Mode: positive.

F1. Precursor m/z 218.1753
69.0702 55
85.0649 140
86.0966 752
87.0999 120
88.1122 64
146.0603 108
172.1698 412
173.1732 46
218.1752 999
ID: Ion C11H24NO3+, likely [M+H]+ of C11H23NO3; structure open. Estimated probability 0.93. Elutes at 1.1 min.
Peaks: 69.0702: C5H9+ loss of C6H15NO3 | 85.0649: C5H9O+ loss of C6H15NO2 | 86.0966: C5H12N+ loss of C6H12O3 | 88.1122: C5H14N+ loss of C6H10O3 | 172.1698: C10H22NO+ loss of CH2O2 | 218.1752: C11H24NO3+ precursor

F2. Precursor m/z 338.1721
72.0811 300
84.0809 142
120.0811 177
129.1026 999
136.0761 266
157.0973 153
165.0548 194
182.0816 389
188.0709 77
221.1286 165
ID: Ion C16H24N3O5+, likely [M+H]+ of C16H23N3O5; structure open. Estimated probability 0.98. Elutes at 1.1 min.
Peaks: 72.0811: C4H10N+ | 84.0809: C5H10N+ | 120.0811: C8H10N+ | 129.1026: C6H13N2O+ | 136.0761: C8H10NO+ | 157.0973: C7H13N2O2+ loss of C9H11NO3 | 165.0548: C9H9O3+ loss of C7H15N3O2 | 182.0816: C9H12NO3+ loss of C7H12N2O2 | 188.0709: C11H10NO2+ loss of C5H14N2O3 | 221.1286: C12H17N2O2+ loss of C4H7NO3
Chance of each structure for C16H23N3O5 [M+H]+: Gly-Val-Tyr, CC(C)C(NC(=O)CN)C(=O)NC(Cc1ccc(O)cc1)C(=O)O 0.19 | Val-Gly-Tyr, CC(C)C(N)C(=O)NCC(=O)NC(Cc1ccc(O)cc1)C(=O)O 0.04 | none of these 0.77

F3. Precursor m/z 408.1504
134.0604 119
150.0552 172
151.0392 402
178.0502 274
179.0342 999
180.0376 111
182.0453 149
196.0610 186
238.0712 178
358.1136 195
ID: Ion C16H26NO11+, likely [M+H]+ of C16H25NO11; structure open. Class: Organooxygen compounds. Estimated probability 0.91. Elutes at 1.2 min.
Peaks: 134.0604: C8H8NO+ | 150.0552: C8H8NO2+ | 151.0392: C8H7O3+ | 178.0502: C9H8NO3+ | 179.0342: C9H7O4+ | 182.0453: C8H8NO4+ | 196.0610: C9H10NO4+ | 358.1136: C15H20NO9+ loss of CH6O2
Chance of each structure for C16H25NO11 [M+H]+: COC1(C(=O)O)CC(O)C(NC(C)=O)C(C(OC(C)=O)C(O)COC(C)=O)O1 (in silico) 0.07 | COC1(C(=O)O)CC(OC(C)=O)C(NC(C)=O)C(C(O)C(O)COC(C)=O)O1 0.03 | none of these 0.90

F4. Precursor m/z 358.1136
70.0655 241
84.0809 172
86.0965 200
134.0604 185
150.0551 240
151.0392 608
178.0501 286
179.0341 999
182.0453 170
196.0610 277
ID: Composition C15H20NO9+; not identified further. Estimated probability 1.00. Elutes at 1.2 min.
Peaks: 70.0655: C4H8N+ | 84.0809: C5H10N+ | 86.0965: C5H12N+ | 134.0604: C8H8NO+ | 150.0551: C8H8NO2+ | 151.0392: C8H7O3+ | 178.0501: C9H8NO3+ loss of C6H12O6 | 179.0341: C9H7O4+ loss of C6H13NO5 | 182.0453: C8H8NO4+ loss of C7H12O5 | 196.0610: C9H10NO4+ loss of C6H10O5

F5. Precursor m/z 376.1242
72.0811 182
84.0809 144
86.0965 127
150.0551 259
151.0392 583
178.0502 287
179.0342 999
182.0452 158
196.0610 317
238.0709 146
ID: Composition C15H22NO10+; not identified further. Estimated probability 1.00. Elutes at 1.2 min.
Peaks: 72.0811: C4H10N+ | 84.0809: C5H10N+ | 86.0965: C5H12N+ | 150.0551: C8H8NO2+ | 151.0392: C8H7O3+ | 178.0502: C9H8NO3+ loss of C6H14O7 | 179.0342: C9H7O4+ loss of C6H15NO6 | 182.0452: C8H8NO4+ loss of C7H14O6 | 196.0610: C9H10NO4+ loss of C6H12O6 | 238.0709: C11H12NO5+ loss of C4H10O5

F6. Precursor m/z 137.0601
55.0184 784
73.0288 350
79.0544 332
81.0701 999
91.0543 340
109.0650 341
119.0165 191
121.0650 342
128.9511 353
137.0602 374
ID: Composition C8H9O2+; not identified further. Estimated probability 0.96. Elutes at 1.2 min.
Peaks: 55.0184: C3H3O+ loss of C5H6O | 73.0288: C3H5O2+ loss of C5H4 | 79.0544: C6H7+ loss of C2H2O2 | 81.0701: C6H9+ loss of C2O2 | 91.0543: C7H7+ loss of CH2O2 | 109.0650: C7H9O+ loss of CO | 137.0602: C8H9O2+ precursor
Chance of each structure: hexahydrophthalic anhydride, O=C1OC(=O)C2CCCCC12 as [M+H-H2O]+ 0.22 | Phenylacetic acid, O=C(O)Cc1ccccc1 as [M+H]+ 0.04 | none of these 0.74

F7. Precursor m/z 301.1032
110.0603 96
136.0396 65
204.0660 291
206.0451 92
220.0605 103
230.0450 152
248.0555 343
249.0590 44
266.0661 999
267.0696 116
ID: Ion C12H17N2O7+, likely [M+NH4]+ of C12H13NO7; structure open. Estimated probability 0.98. Elutes at 1.2 min.
Peaks: 110.0603: C6H8NO+ loss of C6H9NO6 | 136.0396: C7H6NO2+ loss of C5H11NO5 | 204.0660: C11H10NO3+ loss of CH7NO4 | 206.0451: C10H8NO4+ loss of C2H9NO3 | 220.0605: C11H10NO4+ loss of CH7NO3 | 230.0450: C12H8NO4+ loss of H9NO3 | 248.0555: C12H10NO5+ loss of 2 H2O + NH3 | 266.0661: C12H12NO6+ loss of H2O + NH3
Chance of each structure for C12H13NO7 [M+NH4]+: O=C(O)CCC(Nc1c(O)cccc1C(=O)O)C(=O)O 0.36 | O=C(O)CCC(Nc1cc(C(=O)O)ccc1O)C(=O)O 0.28 | none of these 0.36

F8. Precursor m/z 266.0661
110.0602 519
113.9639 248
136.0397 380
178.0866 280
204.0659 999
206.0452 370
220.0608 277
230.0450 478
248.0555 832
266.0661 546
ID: Composition C12H12NO6+; not identified further. Estimated probability 1.00. Elutes at 1.2 min.
Peaks: 110.0602: C6H8NO+ loss of C6H4O5 | 136.0397: C7H6NO2+ loss of C5H6O4 | 178.0866: C10H12NO2+ loss of C2O4 | 204.0659: C11H10NO3+ loss of CH2O3 | 206.0452: C10H8NO4+ loss of C2H4O2 | 220.0608: C11H10NO4+ loss of CH2O2 | 230.0450: C12H8NO4+ loss of 2 H2O | 248.0555: C12H10NO5+ loss of H2O | 266.0661: C12H12NO6+ precursor

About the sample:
Source: Homo sapiens
MS platform: Q Exactive
Preparation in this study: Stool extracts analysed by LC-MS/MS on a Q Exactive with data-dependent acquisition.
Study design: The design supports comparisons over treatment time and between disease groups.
Sample: material: feces; time: week 2; clinical group: ulcerative colitis
Dataset: Untargeted Metabolomics Samples UCSD
Keywords: untargeted metabolomics, LCMS
MassIVE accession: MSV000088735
